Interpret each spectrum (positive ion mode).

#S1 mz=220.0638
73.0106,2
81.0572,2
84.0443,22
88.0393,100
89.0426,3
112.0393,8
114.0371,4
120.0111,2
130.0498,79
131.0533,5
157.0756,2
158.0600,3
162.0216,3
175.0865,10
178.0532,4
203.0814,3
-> Ion C8H14NO4S+, likely [M+H]+ of C8H13NO4S; structure open. Class: Carboxylic acids and derivatives. (p = 0.99). RT = 110 s CE 35.
Peaks: 84.0443 C4H6NO+ | 88.0393 C3H6NO2+ | 112.0393 C5H6NO2+ | 130.0498 C5H8NO3+ (C3H6OS lost) | 178.0532 C6H12NO3S+ (C2H2O lost)
Candidates for C8H13NO4S [M+H]+, with the chance of each: 0.19 N-acetyl-S-(1Z)-propenyl-cysteine-sulfoxide, CC=CS(=O)CC(NC(C)=O)C(=O)O | 0.81 other

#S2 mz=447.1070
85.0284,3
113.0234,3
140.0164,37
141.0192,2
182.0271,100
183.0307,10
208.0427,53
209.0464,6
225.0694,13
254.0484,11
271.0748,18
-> Ion C17H23N2O10S+, likely [M+H]+ of C17H22N2O10S; structure open. (p = 0.95). RT = 110 s CE 35.
Peaks: 140.0164 C6H6NOS+ | 182.0271 C8H8NO2S+ | 208.0427 C10H10NO2S+ | 225.0694 C10H13N2O2S+ | 254.0484 C11H12NO4S+ | 271.0748 C11H15N2O4S+
Candidates for C17H22N2O10S [M+H]+, with the chance of each: 0.09 CC(=O)Nc1ccc(OC2OC(C(=O)O)C(O)C(O)C2O)c(SCC(N)C(=O)O)c1 (in silico) | 0.03 CC(=O)Nc1ccc(O)c(SCC(N)C(=O)OC2OC(C(=O)O)C(O)C(O)C2O)c1 (in silico) | 0.88 other

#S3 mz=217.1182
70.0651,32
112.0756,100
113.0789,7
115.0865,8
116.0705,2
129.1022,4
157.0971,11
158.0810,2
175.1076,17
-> 2,5-Bis(acetylamino)pentanoic acid, C9H16N2O4, [M+H]+, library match (level 2). SMILES CC(=O)NCCCC(NC(C)=O)C(=O)O. Belongs to Carboxylic acids and derivatives. RT = 111 s CE 35.
Peaks: 70.0651 C4H8N+ | 112.0756 C6H10NO+ | 115.0865 C5H11N2O+ | 116.0705 C5H10NO2+ | 129.1022 C6H13N2O+ (C3H4O3 lost) | 157.0971 C7H13N2O2+ (C2H4O2 lost) | 158.0810 C7H12NO3+ (C2H5NO lost) | 175.1076 C7H15N2O3+ (C2H2O lost)

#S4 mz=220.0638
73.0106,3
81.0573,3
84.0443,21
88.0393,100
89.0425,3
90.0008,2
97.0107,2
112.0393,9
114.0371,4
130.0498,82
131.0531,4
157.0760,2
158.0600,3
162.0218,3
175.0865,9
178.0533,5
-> Ion C8H14NO4S+, likely [M+H]+ of C8H13NO4S; structure open. Class: Carboxylic acids and derivatives. (p = 0.99). RT = 111 s CE 35.
Peaks: 84.0443 C4H6NO+ | 88.0393 C3H6NO2+ | 112.0393 C5H6NO2+ | 130.0498 C5H8NO3+ (C3H6OS lost) | 178.0533 C6H12NO3S+ (C2H2O lost)
Candidates for C8H13NO4S [M+H]+, with the chance of each: 0.19 N-acetyl-S-(1Z)-propenyl-cysteine-sulfoxide, CC=CS(=O)CC(NC(C)=O)C(=O)O | 0.81 other

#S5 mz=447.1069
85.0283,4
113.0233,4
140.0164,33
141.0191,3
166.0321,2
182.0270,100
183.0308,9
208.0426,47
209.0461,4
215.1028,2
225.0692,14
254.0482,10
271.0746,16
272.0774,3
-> Ion C17H23N2O10S+, likely [M+H]+ of C17H22N2O10S; structure open. Class: Carboxylic acids and derivatives. (p = 0.94). RT = 111 s CE 35.
Peaks: 85.0283 C4H5O2+ | 140.0164 C6H6NOS+ | 182.0270 C8H8NO2S+ | 208.0426 C10H10NO2S+ | 225.0692 C10H13N2O2S+ | 254.0482 C11H12NO4S+ | 271.0746 C11H15N2O4S+
Candidates for C17H22N2O10S [M+H]+, with the chance of each: 0.09 CC(=O)Nc1ccc(OC2OC(C(=O)O)C(O)C(O)C2O)c(SCC(N)C(=O)O)c1 (in silico) | 0.03 CC(=O)Nc1ccc(O)c(SCC(N)C(=O)OC2OC(C(=O)O)C(O)C(O)C2O)c1 (in silico) | 0.88 other

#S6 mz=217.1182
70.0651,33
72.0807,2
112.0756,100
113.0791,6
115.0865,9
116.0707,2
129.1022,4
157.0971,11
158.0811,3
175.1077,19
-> [M+H]+, C9H16N2O4, C(CCC(NC(C)=O)C(=O)O)NC(C)=O, 2,5-Bis(acetylamino)pentanoic acid [level 2]. Class: Organic acids and derivatives > Carboxylic acids and derivatives. RT = 112 s CE 35.
Peaks: 70.0651 C4H8N+ | 72.0807 C4H10N+ | 112.0756 C6H10NO+ | 115.0865 C5H11N2O+ | 116.0707 C5H10NO2+ | 129.1022 C6H13N2O+ (C3H4O3 lost) | 157.0971 C7H13N2O2+ (C2H4O2 lost) | 158.0811 C7H12NO3+ (C2H5NO lost) | 175.1077 C7H15N2O3+ (C2H2O lost)

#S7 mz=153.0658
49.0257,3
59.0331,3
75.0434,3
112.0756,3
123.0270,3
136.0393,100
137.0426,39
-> Ion C7H9N2O2+, likely [M+H]+ of C7H8N2O2; structure open. (p = 0.94). RT = 112 s CE 35.
Peaks: 136.0393 C7H6NO2+ (NH3 lost)
Candidates for C7H8N2O2 [M+H]+, with the chance of each: 0.22 N1-Methyl-4-pyridone-3-carboxamide, Cn1ccc(=O)c(C(N)=O)c1 | 0.78 other

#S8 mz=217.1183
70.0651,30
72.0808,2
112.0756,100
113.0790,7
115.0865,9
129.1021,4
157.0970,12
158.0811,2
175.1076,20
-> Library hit: 2,5-Bis(acetylamino)pentanoic acid; C9H16N2O4; [M+H]+; CC(=O)NCCCC(NC(C)=O)C(=O)O. (Carboxylic acids and derivatives). RT = 113 s CE 35.
Peaks: 70.0651 C4H8N+ | 72.0808 C4H10N+ | 112.0756 C6H10NO+ | 115.0865 C5H11N2O+ | 129.1021 C6H13N2O+ (C3H4O3 lost) | 157.0970 C7H13N2O2+ (C2H4O2 lost) | 158.0811 C7H12NO3+ (C2H5NO lost) | 175.1076 C7H15N2O3+ (C2H2O lost)

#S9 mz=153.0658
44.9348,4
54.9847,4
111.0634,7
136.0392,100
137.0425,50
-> Ion C7H9N2O2+, likely [M+H]+ of C7H8N2O2; structure open. (p = 0.94). RT = 113 s CE 35.
Peaks: 136.0392 C7H6NO2+ (NH3 lost)
Candidates for C7H8N2O2 [M+H]+, with the chance of each: 0.22 N1-Methyl-4-pyridone-3-carboxamide, Cn1ccc(=O)c(C(N)=O)c1 | 0.78 other

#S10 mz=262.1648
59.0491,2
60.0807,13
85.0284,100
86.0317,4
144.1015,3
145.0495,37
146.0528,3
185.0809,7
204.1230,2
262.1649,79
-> Level 3: CAR 5:0;O | C12H23NO5 | [M+H]+. The places of the oxygens and of any double bond are not determined. RT = 113 s CE 35.
Peaks: 60.0807 C3H10N+ | 85.0284 C4H5O2+ | 145.0495 C6H9O4+ | 185.0809 C9H13O4+ (C3H11NO lost) | 262.1649 precursor

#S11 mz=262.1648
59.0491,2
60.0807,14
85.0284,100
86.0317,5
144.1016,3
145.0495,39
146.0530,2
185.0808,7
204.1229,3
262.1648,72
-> CAR 5:0;O, C12H23NO5, [M+H]+; acylcarnitine by its class-specific fragments. RT = 114 s CE 35.
Peaks: 60.0807 C3H10N+ | 85.0284 C4H5O2+ | 145.0495 C6H9O4+ | 185.0808 C9H13O4+ (C3H11NO lost) | 262.1648 precursor

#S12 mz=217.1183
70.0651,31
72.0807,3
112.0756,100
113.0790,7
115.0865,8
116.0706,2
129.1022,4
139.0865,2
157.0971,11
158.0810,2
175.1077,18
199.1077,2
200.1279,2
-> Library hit: 2,5-Bis(acetylamino)pentanoic acid; C9H16N2O4; [M+H]+; CC(=O)NCCCC(NC(C)=O)C(=O)O. RT = 114 s CE 35.
Peaks: 70.0651 C4H8N+ | 72.0807 C4H10N+ | 112.0756 C6H10NO+ | 115.0865 C5H11N2O+ | 116.0706 C5H10NO2+ | 129.1022 C6H13N2O+ (C3H4O3 lost) | 139.0865 C7H11N2O+ (C2H6O3 lost) | 157.0971 C7H13N2O2+ (C2H4O2 lost) | 158.0810 C7H12NO3+ (C2H5NO lost) | 175.1077 C7H15N2O3+ (C2H2O lost) | 199.1077 C9H15N2O3+ (H2O lost)

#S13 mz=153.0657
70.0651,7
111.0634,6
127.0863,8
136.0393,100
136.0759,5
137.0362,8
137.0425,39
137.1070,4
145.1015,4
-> Ion C7H9N2O2+, likely [M+H]+ of C7H8N2O2; structure open. (p = 0.95). RT = 114 s CE 35.
Peaks: 70.0651 C4H8N+ (C3HNO2 lost) | 136.0393 C7H6NO2+ (NH3 lost)
Candidates for C7H8N2O2 [M+H]+, with the chance of each: 0.22 N1-Methyl-4-pyridone-3-carboxamide, Cn1ccc(=O)c(C(N)=O)c1 | 0.78 other

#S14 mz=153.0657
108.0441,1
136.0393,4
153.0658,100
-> Ion C7H9N2O2+, likely [M+H]+ of C7H8N2O2; structure open. (p = 0.95). RT = 115 s CE 35.
Peaks: 108.0441 C6H6NO+ (CH3NO lost) | 136.0393 C7H6NO2+ (NH3 lost) | 153.0658 precursor
Candidates for C7H8N2O2 [M+H]+, with the chance of each: 0.18 N1-Methyl-4-pyridone-3-carboxamide, Cn1ccc(=O)c(C(N)=O)c1 | 0.04 N1-Methyl-2-pyridone-5-carboxamide, Cn1cc(C(N)=O)ccc1=O | 0.78 other

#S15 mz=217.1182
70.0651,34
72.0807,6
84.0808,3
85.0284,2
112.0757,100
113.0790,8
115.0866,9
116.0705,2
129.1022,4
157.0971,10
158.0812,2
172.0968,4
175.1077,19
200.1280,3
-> Neutral formula C9H16N2O4 ([M+H]+); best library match 2,5-Bis(acetylamino)pentanoic acid, SMILES CC(=O)NCCCC(NC(C)=O)C(=O)O. (Organic acids and derivatives / Carboxylic acids and derivatives). RT = 115 s CE 35.
Peaks: 70.0651 C4H8N+ | 72.0807 C4H10N+ | 84.0808 C5H10N+ | 85.0284 C4H5O2+ | 112.0757 C6H10NO+ | 115.0866 C5H11N2O+ | 116.0705 C5H10NO2+ | 129.1022 C6H13N2O+ (C3H4O3 lost) | 157.0971 C7H13N2O2+ (C2H4O2 lost) | 158.0812 C7H12NO3+ (C2H5NO lost) | 175.1077 C7H15N2O3+ (C2H2O lost)

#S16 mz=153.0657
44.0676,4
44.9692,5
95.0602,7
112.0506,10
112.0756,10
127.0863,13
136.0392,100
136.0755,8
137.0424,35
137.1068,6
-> Ion C7H9N2O2+, likely [M+H]+ of C7H8N2O2; structure open. (p = 0.93). RT = 115 s CE 35.
Peaks: 95.0602 C5H7N2+ (C2H2O2 lost) | 136.0392 C7H6NO2+ (NH3 lost)
Candidates for C7H8N2O2 [M+H]+, with the chance of each: 0.22 N1-Methyl-4-pyridone-3-carboxamide, Cn1ccc(=O)c(C(N)=O)c1 | 0.78 other

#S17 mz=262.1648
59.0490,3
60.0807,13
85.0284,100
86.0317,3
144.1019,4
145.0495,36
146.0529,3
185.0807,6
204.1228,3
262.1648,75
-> Level 3: CAR 5:0;O | C12H23NO5 | [M+H]+. RT = 116 s CE 35.
Peaks: 60.0807 C3H10N+ | 85.0284 C4H5O2+ | 145.0495 C6H9O4+ | 185.0807 C9H13O4+ (C3H11NO lost) | 262.1648 precursor

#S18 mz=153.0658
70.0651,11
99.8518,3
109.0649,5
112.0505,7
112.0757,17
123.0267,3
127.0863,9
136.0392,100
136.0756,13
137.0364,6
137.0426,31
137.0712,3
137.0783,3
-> Ion C7H9N2O2+, likely [M+H]+ of C7H8N2O2; structure open. (p = 0.93). RT = 116 s CE 35.
Peaks: 70.0651 C4H8N+ (C3HNO2 lost) | 136.0392 C7H6NO2+ (NH3 lost)
Candidates for C7H8N2O2 [M+H]+, with the chance of each: 0.22 N1-Methyl-4-pyridone-3-carboxamide, Cn1ccc(=O)c(C(N)=O)c1 | 0.78 other

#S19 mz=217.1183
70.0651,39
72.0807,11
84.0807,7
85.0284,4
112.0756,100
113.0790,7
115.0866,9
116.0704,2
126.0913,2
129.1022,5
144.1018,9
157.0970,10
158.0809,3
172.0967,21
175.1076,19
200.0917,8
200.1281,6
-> Ion formula C9H17N2O4+; adduct and structure open. (p = 1.00). RT = 116 s CE 35.
Peaks: 70.0651 C4H8N+ | 72.0807 C4H10N+ | 84.0807 C5H10N+ | 85.0284 C4H5O2+ | 112.0756 C6H10NO+ | 115.0866 C5H11N2O+ | 129.1022 C6H13N2O+ (C3H4O3 lost) | 144.1018 C7H14NO2+ (C2H3NO2 lost) | 157.0970 C7H13N2O2+ (C2H4O2 lost) | 172.0967 C8H14NO3+ (CH3NO lost) | 175.1076 C7H15N2O3+ (C2H2O lost) | 200.0917 C9H14NO4+ (NH3 lost)

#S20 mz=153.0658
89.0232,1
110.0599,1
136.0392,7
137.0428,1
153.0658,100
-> Ion C7H9N2O2+, likely [M+H]+ of C7H8N2O2; structure open. (p = 0.94). RT = 116 s CE 35.
Peaks: 110.0599 C6H8NO+ (HNCO lost) | 136.0392 C7H6NO2+ (NH3 lost) | 153.0658 precursor
Candidates for C7H8N2O2 [M+H]+, with the chance of each: 0.30 N1-Methyl-4-pyridone-3-carboxamide, Cn1ccc(=O)c(C(N)=O)c1 | 0.03 1,5,6,7-tetrahydrocyclopenta[d]pyrimidine-2,4-dione, O=c1[nH]c2c(c(=O)[nH]1)CCC2 | 0.67 other

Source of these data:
Mass spectrometer: Thermo Orbitrap Exploris 480
Preparation in this study: Urine mixed 1:1 with acetonitrile, centrifuged, vacuum-dried, redissolved in 2% acetonitrile. Reversed-phase UPLC HSS C18 with Thermo Orbitrap Exploris 480.
Run type: pooled QC
Sample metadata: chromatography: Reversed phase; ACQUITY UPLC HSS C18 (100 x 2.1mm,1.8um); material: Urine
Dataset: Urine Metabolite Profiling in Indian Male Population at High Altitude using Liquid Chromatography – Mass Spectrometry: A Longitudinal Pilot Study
